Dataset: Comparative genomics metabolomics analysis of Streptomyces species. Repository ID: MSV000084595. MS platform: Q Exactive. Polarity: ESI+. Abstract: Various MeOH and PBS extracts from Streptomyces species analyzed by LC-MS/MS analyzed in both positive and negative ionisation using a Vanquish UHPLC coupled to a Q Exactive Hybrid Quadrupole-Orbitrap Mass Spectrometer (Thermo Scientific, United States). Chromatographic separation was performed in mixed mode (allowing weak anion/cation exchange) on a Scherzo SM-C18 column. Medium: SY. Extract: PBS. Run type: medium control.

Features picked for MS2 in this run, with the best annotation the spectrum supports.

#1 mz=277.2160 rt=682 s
79.0549 25 C6H7+
81.0705 27 C6H9+
83.0862 6 C6H11+
91.0548 13 C7H7+
93.0704 45 C7H9+
95.0497 7 C6H7O+
95.0861 18 C7H11+
105.0703 13 C8H9+
107.0860 29 C8H11+
109.1016 12 C8H13+
119.0858 11 C9H11+
121.1014 19 C9H13+
131.0856 6 C10H11+
133.1013 11 C10H13+
135.1170 20 C10H15+
145.1013 6 C11H13+
147.1169 12 C11H15+
149.1326 13 C11H17+
161.1325 9 C12H17+
163.1482 6 C12H19+
259.2057 10 C18H27O+ (loss of H2O)
277.2162 100 C18H29O2+ precursor
What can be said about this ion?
The ion is C18H29O2+.

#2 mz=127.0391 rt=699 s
71.0498 3 C4H7O+ (loss of C2O2)
79.0549 1
81.0341 13 C5H5O+ (loss of CH2O2)
81.0705 4
83.0133 1
83.0497 1
85.0515 29
99.0445 4 C5H7O2+ (loss of CO)
109.0288 31 C6H5O2+ (loss of H2O)
109.0650 2
110.0240 3
110.0465 1
127.0393 100 C6H7O3+ precursor
What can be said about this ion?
The ion is C6H7O3+.

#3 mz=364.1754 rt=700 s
81.0705 6 C6H9+
108.0811 7 C7H10N+
126.0551 7 C6H8NO2+
136.0758 4
138.0188 3
138.0550 10 C7H8NO2+
138.0913 3
152.0343 19 C7H6NO3+
152.0567 8
164.0707 4
170.0448 100 C7H8NO4+
180.0655 13 C9H10NO3+
204.0655 15 C11H10NO3+
220.1341 5 C13H18NO2+
222.0761 27 C11H12NO4+
230.1175 20 C14H16NO2+
232.0970 3
248.1281 79 C14H18NO3+
250.0710 14 C12H12NO5+
328.1542 15 C19H22NO4+ (loss of 2 H2O)
346.1652 4
364.1755 3 C19H26NO6+ precursor
Identity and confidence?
The ion is C19H26NO6+.

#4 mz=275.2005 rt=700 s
79.0549 11 C6H7+
81.0705 15 C6H9+
83.0497 7 C5H7O+
91.0548 16 C7H7+
93.0704 16 C7H9+
95.0861 11 C7H11+
105.0703 25 C8H9+
107.0860 10 C8H11+
109.0652 9 C7H9O+
119.0859 15 C9H11+
121.0650 8 C8H9O+
121.1013 7 C9H13+
131.0857 11 C10H11+
133.1014 17 C10H13+
144.0447 10
145.1013 12 C11H13+
147.1168 14 C11H15+
159.1169 10 C12H15+
202.0861 7
233.0807 12
257.1901 12 C18H25O+ (loss of H2O)
275.2006 100 C18H27O2+ precursor
What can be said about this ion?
Level 4: C18H27O2+.

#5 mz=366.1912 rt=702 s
81.0340 11 C5H5O+
93.0704 5 C7H9+
95.0860 19 C7H11+
112.0396 7 C5H6NO2+
123.0806 33 C8H11O+
138.0186 100 C6H4NO3+
138.0913 30 C8H12NO+
140.0341 4 C6H6NO3+
154.0498 14 C7H8NO3+
156.0290 22 C6H6NO4+
198.1124 11 C10H16NO3+
202.1073 7 C9H16NO4+
224.0915 6 C11H14NO4+
226.1071 5 C11H16NO4+
234.1123 39 C13H16NO3+
242.1021 42 C11H16NO5+
252.0865 14 C12H14NO5+
270.0970 14 C12H16NO6+ (loss of C7H12)
288.1071 5
320.1854 38 C18H26NO4+ (loss of CH2O2)
348.1803 11 C19H26NO5+ (loss of H2O)
366.1907 42 C19H28NO6+ precursor
What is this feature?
Likely formula C19H27NO6 ([M+H]+, ion C19H28NO6+).
Ranked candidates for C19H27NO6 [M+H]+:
Harzianic acid, CCCC=CC=CC(O)=C1C(=O)C(CC(O)(C(=O)O)C(C)C)N(C)C1=O, p=0.45
not listed, p=0.55

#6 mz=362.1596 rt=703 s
126.0551 3
138.0550 12 C7H8NO2+
190.1226 5 C12H16NO+
218.1175 100 C13H16NO2+
270.1487 8 C17H20NO2+ (loss of C2H4O4)
272.1644 3
288.1592 13 C17H22NO3+ (loss of C2H2O3)
298.1437 6 C18H20NO3+ (loss of CH2O2 + H2O)
362.1612 11 C19H24NO6+ precursor
Best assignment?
The ion is C19H24NO6+.

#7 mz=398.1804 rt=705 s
81.0704 21 C6H9+
88.0399 33 C3H6NO2+
93.0704 60 C7H9+
94.0736 25
95.0861 100 C7H11+
112.0397 22 C5H6NO2+
123.0805 22 C8H11O+
126.0553 27 C6H8NO2+
135.0807 28 C9H11O+
194.0449 58 C9H8NO4+
200.0919 24 C9H14NO4+
202.1073 24 C9H16NO4+
218.1178 89 C13H16NO2+
219.1213 57
234.1124 31 C13H16NO3+
248.0919 55 C13H14NO4+
280.1178 39 C14H18NO5+
286.0923 64 C12H16NO7+
308.1130 44 C15H18NO6+ (loss of C4H10O2)
334.1641 27
380.1702 32 C19H26NO7+ (loss of H2O)
381.1732 23
What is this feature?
Best ion formula, uncertain: C19H28NO8+. Another ion of the same compound would help confirm this.

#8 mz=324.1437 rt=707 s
81.0342 18 C5H5O+
86.0607 11 C4H8NO+
95.0860 26 C7H11+
96.0450 17 C5H6NO+
97.0289 27 C5H5O2+
112.0397 18 C5H6NO2+
114.0552 16 C5H8NO2+
123.0807 60 C8H11O+
124.0032 42
132.0658 13 C5H10NO3+
139.0391 19 C7H7O3+
140.0343 13 C6H6NO3+
142.0137 13 C5H4NO4+
156.0656 20 C7H10NO3+
160.0606 24 C6H10NO4+
200.0555 100 C8H10NO5+
220.0965 9 C12H14NO3+
228.0502 23 C9H10NO6+ (loss of C7H12)
246.0609 49
278.1390 21 C15H20NO4+ (loss of CH2O2)
306.1342 13 C16H20NO5+ (loss of H2O)
324.1450 65 C16H22NO6+ precursor
What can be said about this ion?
Likely formula C16H21NO6 ([M+H]+, ion C16H22NO6+).
Ranked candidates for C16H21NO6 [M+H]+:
CCCC=CC=CC(O)=C1C(=O)NC(CC(C)(O)C(=O)O)C1=O (in silico), p=0.23
not listed, p=0.77

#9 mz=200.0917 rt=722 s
70.0659 12 C4H8N+
72.0814 10 C4H10N+
76.9336 11
81.0705 11 C6H9+
84.0814 21 C5H10N+
95.0496 10 C6H7O+
95.0735 11
108.0811 18 C7H10N+ (loss of C2H4O4)
110.0968 100 C7H12N+ (loss of C2H2O4)
111.0443 7 C6H7O2+ (loss of C3H7NO2)
117.9600 31
126.0916 26 C7H12NO+ (loss of C2H2O3)
135.9702 17
136.0761 9 C8H10NO+ (loss of CH2O2 + H2O)
138.0913 10 C8H12NO+ (loss of CH2O3)
154.0863 78 C8H12NO2+ (loss of CH2O2)
156.1022 8 C8H14NO2+ (loss of CO2)
158.1542 8
164.0707 7 C9H10NO2+ (loss of 2 H2O)
182.0813 17 C9H12NO3+ (loss of H2O)
182.1172 22
200.0917 30 C9H14NO4+ precursor
Annotation?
The ion is C9H14NO4+. Likely class: Carboxylic acids and derivatives.

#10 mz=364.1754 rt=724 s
81.0704 6 C6H9+
108.0811 7 C7H10N+
126.0552 7 C6H8NO2+
136.0758 4
138.0187 4
138.0550 11 C7H8NO2+
138.0913 3
152.0343 19 C7H6NO3+
152.0567 5
164.0707 4
170.0448 100 C7H8NO4+
180.0656 12 C9H10NO3+
204.0656 15 C11H10NO3+
220.1325 4
222.0762 27 C11H12NO4+
230.1176 20 C14H16NO2+
232.0970 4
248.1282 77 C14H18NO3+
250.0710 14 C12H12NO5+
328.1544 15 C19H22NO4+ (loss of 2 H2O)
346.1652 4
364.1754 4 C19H26NO6+ precursor
What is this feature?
The ion is C19H26NO6+.

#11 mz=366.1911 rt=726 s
81.0341 11 C5H5O+
95.0860 17 C7H11+
112.0397 7 C5H6NO2+
123.0807 31 C8H11O+
126.0552 4
138.0187 100 C6H4NO3+
138.0914 28 C8H12NO+
140.0343 5 C6H6NO3+
154.0499 14 C7H8NO3+
156.0291 23 C6H6NO4+
198.1125 12 C10H16NO3+
202.1074 5 C9H16NO4+
224.0918 6 C11H14NO4+
226.1075 4 C11H16NO4+
234.1125 39 C13H16NO3+
242.1023 45 C11H16NO5+
252.0867 13 C12H14NO5+
270.0972 13 C12H16NO6+ (loss of C7H12)
288.1078 6
320.1856 38 C18H26NO4+ (loss of CH2O2)
348.1806 12 C19H26NO5+ (loss of H2O)
366.1911 37 C19H28NO6+ precursor
Annotation?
Likely formula C19H27NO6 ([M+H]+, ion C19H28NO6+).
Ranked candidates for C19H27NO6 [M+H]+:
Harzianic acid, CCCC=CC=CC(O)=C1C(=O)C(CC(O)(C(=O)O)C(C)C)N(C)C1=O, p=0.45
not listed, p=0.55

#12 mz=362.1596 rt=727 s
126.0552 3
138.0551 11 C7H8NO2+
190.0865 3
190.1227 6 C12H16NO+
218.1176 100 C13H16NO2+
270.1488 8 C17H20NO2+ (loss of C2H4O4)
272.1645 3
288.1594 13 C17H22NO3+ (loss of C2H2O3)
298.1437 6 C18H20NO3+ (loss of CH2O2 + H2O)
362.1604 11 C19H24NO6+ precursor
Best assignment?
The ion is C19H24NO6+.

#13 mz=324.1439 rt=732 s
81.0341 18 C5H5O+
86.0606 13 C4H8NO+
95.0860 35 C7H11+
96.0449 32 C5H6NO+
97.0289 27 C5H5O2+
112.0396 19 C5H6NO2+
123.0807 71 C8H11O+
124.0031 100
139.0391 22 C7H7O3+
140.0343 14 C6H6NO3+
142.0136 36 C5H4NO4+
156.0656 21 C7H10NO3+
160.0606 10 C6H10NO4+
200.0554 100 C8H10NO5+
202.0710 12 C8H12NO5+
210.0397 18 C9H8NO5+
220.0969 16 C12H14NO3+
228.0502 77 C9H10NO6+ (loss of C7H12)
246.0608 49
278.1386 27 C15H20NO4+ (loss of CH2O2)
306.1340 18 C16H20NO5+ (loss of H2O)
324.1445 72 C16H22NO6+ precursor
Identity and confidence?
Likely formula C16H21NO6 ([M+H]+, ion C16H22NO6+).
Ranked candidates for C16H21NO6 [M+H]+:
CCCC=CC=CC(O)=C1C(=O)NC(CC(C)(O)C(=O)O)C1=O (in silico), p=0.23
not listed, p=0.77

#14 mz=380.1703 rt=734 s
88.0399 35 C3H6NO2+
93.0704 83 C7H9+
94.0738 27
95.0860 32 C7H11+
97.0653 25 C6H9O+
123.0807 42 C8H11O+
135.0806 31 C9H11O+
138.0186 77 C6H4NO3+
138.0914 50 C8H12NO+
154.0499 54 C7H8NO3+
156.0293 39 C6H6NO4+
176.0708 27 C10H10NO2+
202.1086 28 C9H16NO4+
218.1175 28 C13H16NO2+
220.1229 32
232.0969 100 C13H14NO3+
240.1227 25 C12H18NO4+
242.1024 34 C11H16NO5+
252.0867 25 C12H14NO5+
318.1697 25 C18H24NO4+ (loss of CH2O3)
346.1641 37
364.1719 82
What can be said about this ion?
The ion is C19H26NO7+.

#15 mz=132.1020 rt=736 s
86.0970 100 C5H12N+ (loss of CH2O2)
88.0048 29
89.0025 30
97.0100 18
98.0077 20
112.0183 3
115.9644 10
117.9598 8
132.1021 4 C6H14NO2+ precursor
Annotation?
Likely formula C6H13NO2 ([M+H]+, ion C6H14NO2+).
Ranked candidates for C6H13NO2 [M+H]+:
Leucine, CC(C)CC(N)C(=O)O, p=0.07
Isoleucine, CCC(C)C(N)C(=O)O, p=0.06
Norleucine, CCCCC(N)C(=O)O, p=0.04
not listed, p=0.83

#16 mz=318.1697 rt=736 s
108.0812 22 C7H10N+
136.0758 5 C8H10NO+
152.0344 7 C7H6NO3+
204.0650 4
222.0762 100 C11H12NO4+ (loss of C7H12)
240.0866 56
318.1697 13 C18H24NO4+ precursor
What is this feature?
The ion is C18H24NO4+. Co-elutes with 14, which gives this ion as a fragment: possibly formed in the source.

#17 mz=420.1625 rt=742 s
178.0841 5 C8H13NNaO2+
222.0739 23 C9H13NNaO4+
224.0896 9 C9H15NNaO4+
252.0842 13 C10H15NNaO5+
306.0580 5 C12H13NNaO7+
307.0663 5
358.1618 4 C18H25NNaO5+ (loss of CH2O3)
388.1742 4
402.1525 100 C19H25NNaO7+ (loss of H2O)
420.1630 95 C19H27NNaO8+ precursor
What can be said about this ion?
Likely formula C19H27NO8 ([M+Na]+, ion C19H27NNaO8+).

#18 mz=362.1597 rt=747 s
81.0705 6 C6H9+
108.0811 7 C7H10N+
121.0650 4 C8H9O+
126.0551 6 C6H8NO2+
136.0758 4
138.0186 5 C6H4NO3+
138.0551 10 C7H8NO2+
138.0914 4
152.0343 18 C7H6NO3+
164.0706 4
170.0448 100 C7H8NO4+
180.0656 13 C9H10NO3+
204.0656 14 C11H10NO3+
220.1322 4
222.0762 28 C11H12NO4+
230.1176 21 C14H16NO2+
232.0970 4 C13H14NO3+
242.1023 4
248.1282 77 C14H18NO3+
250.0710 12 C12H12NO5+
328.1542 15
346.1649 4
What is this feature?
The ion is C19H24NO6+.

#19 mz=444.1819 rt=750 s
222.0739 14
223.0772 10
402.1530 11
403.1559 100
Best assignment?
Not annotated.

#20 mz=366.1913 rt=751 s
81.0341 10 C5H5O+
95.0861 16 C7H11+
112.0397 8 C5H6NO2+
123.0807 29 C8H11O+
126.0552 4 C6H8NO2+
138.0187 100 C6H4NO3+
138.0914 22 C8H12NO+
140.0342 5 C6H6NO3+
154.0500 14 C7H8NO3+
156.0292 18 C6H6NO4+
198.1126 12 C10H16NO3+
202.1076 5 C9H16NO4+
224.0920 7 C11H14NO4+
226.1075 5 C11H16NO4+
234.1126 38 C13H16NO3+
242.1024 48 C11H16NO5+
252.0868 10 C12H14NO5+
270.0973 11 C12H16NO6+ (loss of C7H12)
288.1080 7
320.1857 41 C18H26NO4+ (loss of CH2O2)
348.1807 10 C19H26NO5+ (loss of H2O)
366.1912 38 C19H28NO6+ precursor
Annotation?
Likely formula C19H27NO6 ([M+H]+, ion C19H28NO6+).
Ranked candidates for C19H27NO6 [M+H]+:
Harzianic acid, CCCC=CC=CC(O)=C1C(=O)C(CC(O)(C(=O)O)C(C)C)N(C)C1=O, p=0.45
not listed, p=0.55

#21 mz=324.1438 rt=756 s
81.0342 18 C5H5O+
95.0861 33 C7H11+
96.0449 35 C5H6NO+
97.0289 31 C5H5O2+
112.0397 18 C5H6NO2+
123.0807 68 C8H11O+
124.0032 91
139.0392 20 C7H7O3+
140.0342 15 C6H6NO3+
142.0135 37 C5H4NO4+
156.0656 23 C7H10NO3+
160.0604 14 C6H10NO4+
200.0555 100 C8H10NO5+
210.0398 19 C9H8NO5+
220.0966 13 C12H14NO3+
228.0503 74 C9H10NO6+ (loss of C7H12)
246.0609 48
268.9783 16
278.1389 26 C15H20NO4+ (loss of CH2O2)
285.0090 14
306.1344 21 C16H20NO5+ (loss of H2O)
324.1448 75 C16H22NO6+ precursor
What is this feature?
Likely formula C16H21NO6 ([M+H]+, ion C16H22NO6+).
Ranked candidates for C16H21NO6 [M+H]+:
CCCC=CC=CC(O)=C1C(=O)NC(CC(C)(O)C(=O)O)C1=O (in silico), p=0.23
not listed, p=0.77

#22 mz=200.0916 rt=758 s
70.0658 12 C4H8N+
72.0814 7 C4H10N+
76.9336 8
81.0705 9 C6H9+
84.0813 19 C5H10N+
95.0737 8
97.0653 7 C6H9O+
108.0813 15 C7H10N+ (loss of C2H4O4)
110.0968 100 C7H12N+ (loss of C2H2O4)
112.0397 8 C5H6NO2+ (loss of C4H8O2)
117.9599 22
126.0915 28 C7H12NO+ (loss of C2H2O3)
135.9701 11
136.0751 9 C8H10NO+ (loss of CH2O2 + H2O)
138.0914 9 C8H12NO+ (loss of CH2O3)
154.0864 70 C8H12NO2+ (loss of CH2O2)
156.1020 7 C8H14NO2+ (loss of CO2)
158.1539 6
164.0707 6 C9H10NO2+ (loss of 2 H2O)
182.0817 15 C9H12NO3+ (loss of H2O)
182.1174 18
200.0917 32 C9H14NO4+ precursor
What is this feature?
The ion is C9H14NO4+.

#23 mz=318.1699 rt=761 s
108.0812 19 C7H10N+
136.0759 5 C8H10NO+
152.0342 6 C7H6NO3+
222.0762 100 C11H12NO4+ (loss of C7H12)
240.0866 60
318.1699 14 C18H24NO4+ precursor
What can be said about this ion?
The ion is C18H24NO4+.

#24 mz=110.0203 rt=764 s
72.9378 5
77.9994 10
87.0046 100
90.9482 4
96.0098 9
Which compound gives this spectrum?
Unknown.

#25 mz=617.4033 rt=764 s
81.0705 41 C6H9+
93.0703 28 C7H9+
95.0860 100 C7H11+
105.0703 32 C8H9+
107.0859 49 C8H11+
109.1016 68 C8H13+
119.0857 43 C9H11+
121.1015 45 C9H13+
133.1012 44 C10H13+
135.1169 41 C10H15+
147.1167 39 C11H15+
149.1327 39 C11H17+
159.1167 34 C12H15+
161.1323 41 C12H17+
163.1483 30 C12H19+
175.1484 33 C13H19+
177.1641 29 C13H21+
189.1640 33 C14H21+
203.1797 51 C15H23+
217.1952 29 C16H25+
229.1949 29 C17H25+
423.3602 38
What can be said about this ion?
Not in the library, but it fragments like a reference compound (CC(=O)OCC1(C)C(OC(C)=O)CCC2(C)CC3CCC4=C(CC(=O)C5C4(C)CCC(OC(C)=O)C5(C)C)CC3(C)CC21) offset by +18.0106 = +H2O. That gives C36H57O8+. Suggests water added: a hydrated form, or a less dehydrated ion of the same compound.
